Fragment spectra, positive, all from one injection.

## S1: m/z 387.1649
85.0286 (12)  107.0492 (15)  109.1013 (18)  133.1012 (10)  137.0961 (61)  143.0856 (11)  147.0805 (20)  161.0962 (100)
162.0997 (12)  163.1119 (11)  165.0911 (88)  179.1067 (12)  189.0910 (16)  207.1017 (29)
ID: Ion formula C18H27O9+; adduct and structure open. tR 138 s.
Peak formulas, by exact mass: 85.0286 C4H5O2+; 107.0492 C7H7O+; 109.1013 C8H13+; 133.1012 C10H13+; 137.0961 C9H13O+; 143.0856 C11H11+; 147.0805 C10H11O+; 161.0962 C11H13O+; 163.1119 C11H15O+; 165.0911 C10H13O2+; 179.1067 C11H15O2+; 189.0910 C12H13O2+; 207.1017 C12H15O3+

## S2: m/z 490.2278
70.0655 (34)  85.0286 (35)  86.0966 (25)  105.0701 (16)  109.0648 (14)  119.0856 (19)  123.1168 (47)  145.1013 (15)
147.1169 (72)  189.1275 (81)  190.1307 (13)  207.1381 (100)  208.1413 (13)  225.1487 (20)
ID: Ion formula C22H36NO11+; adduct and structure open. tR 140 s.
Peak formulas, by exact mass: 85.0286 C4H5O2+; 105.0701 C8H9+; 109.0648 C7H9O+; 119.0856 C9H11+; 123.1168 C9H15+; 145.1013 C11H13+; 147.1169 C11H15+; 189.1275 C13H17O+; 207.1381 C13H19O2+; 225.1487 C13H21O3+

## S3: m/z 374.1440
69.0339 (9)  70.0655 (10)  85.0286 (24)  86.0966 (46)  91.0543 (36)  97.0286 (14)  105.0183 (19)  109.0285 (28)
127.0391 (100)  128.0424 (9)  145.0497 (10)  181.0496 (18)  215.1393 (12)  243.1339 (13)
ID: Ion formula C16H24NO9+; adduct and structure open. tR 141 s.
Peak formulas, by exact mass: 69.0339 C4H5O+; 85.0286 C4H5O2+; 91.0543 C7H7+; 97.0286 C5H5O2+; 105.0183 C3H5O4+; 109.0285 C6H5O2+; 127.0391 C6H7O3+; 145.0497 C6H9O4+; 181.0496 C9H9O4+

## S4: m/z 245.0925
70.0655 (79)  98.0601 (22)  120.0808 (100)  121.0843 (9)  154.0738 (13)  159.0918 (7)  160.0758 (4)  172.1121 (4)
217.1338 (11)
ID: Tentative composition C13H13N2O3+. tR 145 s.
Peak formulas, by exact mass: 70.0655 C4H8N+; 98.0601 C5H8NO+; 120.0808 C8H10N+; 154.0738 C7H10N2O2+•; 159.0918 C10H11N2+ (loss of C3H2O3); 160.0758 C10H10NO+ (loss of C3H3NO2)

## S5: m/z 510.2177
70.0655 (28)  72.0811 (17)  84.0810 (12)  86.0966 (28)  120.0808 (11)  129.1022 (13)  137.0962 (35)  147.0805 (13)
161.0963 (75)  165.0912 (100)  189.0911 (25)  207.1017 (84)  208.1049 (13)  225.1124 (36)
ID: Ion formula C21H36NO13+; adduct and structure open. tR 147 s.
Peak formulas, by exact mass: 137.0962 C9H13O+; 147.0805 C10H11O+; 161.0963 C11H13O+; 165.0912 C10H13O2+; 189.0911 C12H13O2+; 207.1017 C12H15O3+; 225.1124 C12H17O4+

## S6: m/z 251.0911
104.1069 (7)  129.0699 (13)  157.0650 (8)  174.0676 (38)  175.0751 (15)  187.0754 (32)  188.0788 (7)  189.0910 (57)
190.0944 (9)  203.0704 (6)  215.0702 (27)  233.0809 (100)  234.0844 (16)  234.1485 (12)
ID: Likely formula C13H14O5 ([M+H]+, ion C13H15O5+). tR 151 s.
Structure candidates for C13H14O5 [M+H]+, most likely first: Citrinin, CC1=C2C(=COC(C)C2C)C(=O)C(C(=O)O)=C1O 0.06; Clearanol H, C=C1OC(=O)c2c(O)cc(OC)c(CO)c2C1C 0.04; none of these 0.90
Peak formulas, by exact mass: 129.0699 C10H9+; 157.0650 C11H9O+ (loss of C2H6O4); 174.0676 C11H10O2+•; 175.0751 C11H11O2+ (loss of C2H4O3); 187.0754 C12H11O2+ (loss of CH2O2 + H2O); 189.0910 C12H13O2+ (loss of CH2O3); 203.0704 C12H11O3+ (loss of CH4O2); 215.0702 C13H11O3+ (loss of 2 H2O); 233.0809 C13H13O4+ (loss of H2O)

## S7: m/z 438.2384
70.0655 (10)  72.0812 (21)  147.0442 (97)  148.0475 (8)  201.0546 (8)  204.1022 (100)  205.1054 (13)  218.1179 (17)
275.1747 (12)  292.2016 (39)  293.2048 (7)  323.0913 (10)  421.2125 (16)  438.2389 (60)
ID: Ion formula C25H32N3O4+; adduct and structure open. tR 155 s.
Peak formulas, by exact mass: 70.0655 C4H8N+; 72.0812 C4H10N+; 147.0442 C9H7O2+; 201.0546 C12H9O3+; 204.1022 C12H14NO2+; 218.1179 C13H16NO2+; 275.1747 C16H23N2O2+; 292.2016 C16H26N3O2+; 421.2125 C25H29N2O4+ (loss of NH3); 438.2389 precursor

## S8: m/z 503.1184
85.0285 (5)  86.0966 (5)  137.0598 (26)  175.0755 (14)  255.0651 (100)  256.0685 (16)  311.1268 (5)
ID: Likely formula C24H22O12 ([M+H]+, ion C24H23O12+). tR 162 s.
Peak formulas, by exact mass: 85.0285 C4H5O2+; 137.0598 C8H9O2+; 175.0755 C11H11O2+; 255.0651 C15H11O4+; 311.1268 C19H19O4+

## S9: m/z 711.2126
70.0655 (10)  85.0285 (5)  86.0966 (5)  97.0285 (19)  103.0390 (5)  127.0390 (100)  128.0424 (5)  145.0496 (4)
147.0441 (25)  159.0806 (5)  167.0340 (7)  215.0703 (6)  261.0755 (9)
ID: Ion formula C32H39O18+; adduct and structure open. tR 168 s.
Peak formulas, by exact mass: 85.0285 C4H5O2+; 97.0285 C5H5O2+; 103.0390 C4H7O3+; 127.0390 C6H7O3+; 145.0496 C6H9O4+; 147.0441 C9H7O2+; 159.0806 C11H11O+; 167.0340 C8H7O4+; 215.0703 C13H11O3+; 261.0755 C14H13O5+

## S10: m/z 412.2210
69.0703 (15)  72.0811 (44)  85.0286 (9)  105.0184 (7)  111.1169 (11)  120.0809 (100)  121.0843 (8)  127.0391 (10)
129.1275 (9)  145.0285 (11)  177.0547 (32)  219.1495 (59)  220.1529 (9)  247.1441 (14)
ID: Likely formula C23H29N3O4 ([M+H]+, ion C23H30N3O4+). tR 170 s.
Structure candidates for C23H29N3O4 [M+H]+, most likely first: Val-Phe-Phe, CC(C)C(N)C(=O)NC(Cc1ccccc1)C(=O)NC(Cc1ccccc1)C(=O)O 0.08; Phe-Val-Phe, CC(C)C(NC(=O)C(N)Cc1ccccc1)C(=O)NC(Cc1ccccc1)C(=O)O 0.04; none of these 0.88
Peak formulas, by exact mass: 69.0703 C5H9+; 72.0811 C4H10N+; 85.0286 C4H5O2+; 105.0184 C3H5O4+; 111.1169 C8H15+; 120.0809 C8H10N+; 127.0391 C6H7O3+; 129.1275 C8H17O+; 145.0285 C9H5O2+; 177.0547 C10H9O3+; 219.1495 C13H19N2O+; 247.1441 C14H19N2O2+

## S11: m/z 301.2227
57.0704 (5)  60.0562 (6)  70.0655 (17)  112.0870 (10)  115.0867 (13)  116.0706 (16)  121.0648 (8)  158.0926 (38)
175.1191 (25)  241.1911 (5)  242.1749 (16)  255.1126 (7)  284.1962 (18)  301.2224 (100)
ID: Likely formula C14H28N4O3 ([M+H]+, ion C14H29N4O3+). Likely class: Carboxylic acids and derivatives. tR 171 s.
Peak formulas, by exact mass: 57.0704 C4H9+; 70.0655 C4H8N+; 112.0870 C5H10N3+; 115.0867 C5H11N2O+; 116.0706 C5H10NO2+; 121.0648 C8H9O+; 158.0926 C6H12N3O2+; 175.1191 C6H15N4O2+; 241.1911 C13H25N2O2+ (loss of CH4N2O); 242.1749 C13H24NO3+ (loss of CH5N3); 284.1962 C14H26N3O3+ (loss of NH3); 301.2224 precursor

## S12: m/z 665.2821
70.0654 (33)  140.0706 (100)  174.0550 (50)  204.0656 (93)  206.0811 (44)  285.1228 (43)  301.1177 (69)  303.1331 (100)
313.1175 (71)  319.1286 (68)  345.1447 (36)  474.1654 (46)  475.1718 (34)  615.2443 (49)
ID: Likely formula C34H40N4O10 ([M+H]+, ion C34H41N4O10+). Likely class: Tetrapyrroles and derivatives. tR 175 s.
Peak formulas, by exact mass: 70.0654 C4H8N+; 140.0706 C7H10NO2+; 174.0550 C10H8NO2+; 204.0656 C11H10NO3+; 206.0811 C11H12NO3+; 285.1228 C16H17N2O3+; 301.1177 C16H17N2O4+; 303.1331 C16H19N2O4+; 313.1175 C17H17N2O4+; 319.1286 C16H19N2O5+; 345.1447 C18H21N2O5+; 474.1654 C26H24N3O6+; 475.1718 C23H27N2O9+; 615.2443 C33H35N4O8+ (loss of CH6O2)

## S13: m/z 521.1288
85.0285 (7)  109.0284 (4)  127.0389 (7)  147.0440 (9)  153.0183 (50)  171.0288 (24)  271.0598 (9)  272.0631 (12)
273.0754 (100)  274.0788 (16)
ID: Ion formula C24H25O13+; adduct and structure open. Likely class: Flavonoids. tR 179 s.
Peak formulas, by exact mass: 85.0285 C4H5O2+; 109.0284 C6H5O2+; 127.0389 C6H7O3+; 147.0440 C9H7O2+; 153.0183 C7H5O4+; 171.0288 C7H7O5+; 271.0598 C15H11O5+; 273.0754 C15H13O5+

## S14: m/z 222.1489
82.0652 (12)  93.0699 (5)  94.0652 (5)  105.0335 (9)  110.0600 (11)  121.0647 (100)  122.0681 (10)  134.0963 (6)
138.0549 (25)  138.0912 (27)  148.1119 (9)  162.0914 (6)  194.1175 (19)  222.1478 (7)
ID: C5:0 Tyramine, C13H19NO2, [M+H]+, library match (level 2). SMILES CCCCC(=O)NCCc1ccc(O)cc1. tR 181 s.
Peak formulas, by exact mass: 82.0652 C5H8N+; 93.0699 C7H9+; 94.0652 C6H8N+; 105.0335 C7H5O+; 110.0600 C6H8NO+; 121.0647 C8H9O+; 134.0963 C9H12N+ (loss of C4H8O2); 138.0549 C7H8NO2+ (loss of C6H12); 138.0912 C8H12NO+ (loss of C5H8O); 148.1119 C10H14N+ (loss of C3H6O2); 162.0914 C10H12NO+ (loss of C3H8O); 194.1175 C11H16NO2+ (loss of C2H4); 222.1478 precursor

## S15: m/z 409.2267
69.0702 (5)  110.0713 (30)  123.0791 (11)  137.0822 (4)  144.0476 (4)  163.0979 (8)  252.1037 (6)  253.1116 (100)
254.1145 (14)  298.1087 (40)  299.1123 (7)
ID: Unassigned. tR 182 s.

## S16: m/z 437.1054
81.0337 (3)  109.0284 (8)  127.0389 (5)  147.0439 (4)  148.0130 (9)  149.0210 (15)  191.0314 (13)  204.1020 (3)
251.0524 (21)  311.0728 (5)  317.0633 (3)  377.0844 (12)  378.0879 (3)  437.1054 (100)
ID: Likely formula C18H22O11 ([M+Na]+, ion C18H22NaO11+). tR 184 s.
Peak formulas, by exact mass: 81.0337 C5H5O+; 109.0284 C6H5O2+; 127.0389 C6H7O3+; 147.0439 C9H7O2+; 148.0130 C6H5NaO3+•; 149.0210 C6H6NaO3+; 191.0314 C8H8NaO4+; 251.0524 C10H12NaO6+; 311.0728 C12H16NaO8+; 317.0633 C14H14NaO7+; 377.0844 C16H18NaO9+ (loss of C2H4O2); 437.1054 precursor

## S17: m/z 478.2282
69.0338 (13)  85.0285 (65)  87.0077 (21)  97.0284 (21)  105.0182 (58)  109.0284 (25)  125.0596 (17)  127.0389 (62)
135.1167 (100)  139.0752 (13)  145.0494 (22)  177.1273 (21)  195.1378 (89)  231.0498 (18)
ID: Likely formula C21H32O11 ([M+NH4]+, ion C21H36NO11+). tR 185 s.
Structure candidates for C21H32O11 [M+NH4]+, most likely first: CCC=CCC1C(CC(=O)O)CCC1OC1OC(COC(=O)CC(=O)O)C(O)C(O)C1O (in silico) 0.12; none of these 0.88
Peak formulas, by exact mass: 69.0338 C4H5O+; 85.0285 C4H5O2+; 87.0077 C3H3O3+; 97.0284 C5H5O2+; 105.0182 C3H5O4+; 109.0284 C6H5O2+; 125.0596 C7H9O2+; 127.0389 C6H7O3+; 135.1167 C10H15+; 139.0752 C8H11O2+; 145.0494 C6H9O4+; 177.1273 C12H17O+; 195.1378 C12H19O2+; 231.0498 C9H11O7+

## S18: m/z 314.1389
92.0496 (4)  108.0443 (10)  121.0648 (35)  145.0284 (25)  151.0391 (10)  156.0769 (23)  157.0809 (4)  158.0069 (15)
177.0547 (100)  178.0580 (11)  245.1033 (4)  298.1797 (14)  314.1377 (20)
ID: Tentative: feruloyltyramine (C18H19NO4, [M+H]+), c1cc(O)c(OC)cc1C=CC(O)=NCCc1ccc(O)cc1, or a close isomer. (Benzenoids / Phenols). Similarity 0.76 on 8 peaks. tR 188 s.
Peak formulas, by exact mass: 121.0648 C8H9O+; 145.0284 C9H5O2+; 177.0547 C10H9O3+; 314.1377 precursor

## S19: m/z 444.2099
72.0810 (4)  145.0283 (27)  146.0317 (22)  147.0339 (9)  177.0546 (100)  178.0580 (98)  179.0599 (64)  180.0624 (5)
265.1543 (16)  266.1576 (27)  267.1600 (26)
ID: No confident match or formula. tR 192 s.

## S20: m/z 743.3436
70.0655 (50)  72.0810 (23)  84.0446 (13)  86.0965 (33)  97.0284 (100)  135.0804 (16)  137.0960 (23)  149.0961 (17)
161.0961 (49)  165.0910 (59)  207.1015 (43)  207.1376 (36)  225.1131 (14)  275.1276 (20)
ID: Precursor ion composition C31H55N2O18+; no structure assigned. tR 192 s.
Peak formulas, by exact mass: 70.0655 C4H8N+; 72.0810 C4H10N+; 84.0446 C4H6NO+; 86.0965 C5H12N+; 97.0284 C5H5O2+; 135.0804 C9H11O+; 137.0960 C9H13O+; 149.0961 C10H13O+; 161.0961 C11H13O+; 165.0910 C10H13O2+; 207.1015 C12H15O3+; 207.1376 C13H19O2+; 225.1131 C12H17O4+; 275.1276 C16H19O4+

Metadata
Source: Mus musculus
Mass spectrometer: Q Exactive
Preparation in this study: C18 reversed-phase UHPLC with Thermo Q Exactive, positive polarity LC-MS/MS.
Study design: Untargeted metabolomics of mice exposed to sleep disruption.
Strain: C57BL/6N
Treatment: sleep disruption (group not specified)
Method: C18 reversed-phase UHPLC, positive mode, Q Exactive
Dataset: ONR MouseStudy
MassIVE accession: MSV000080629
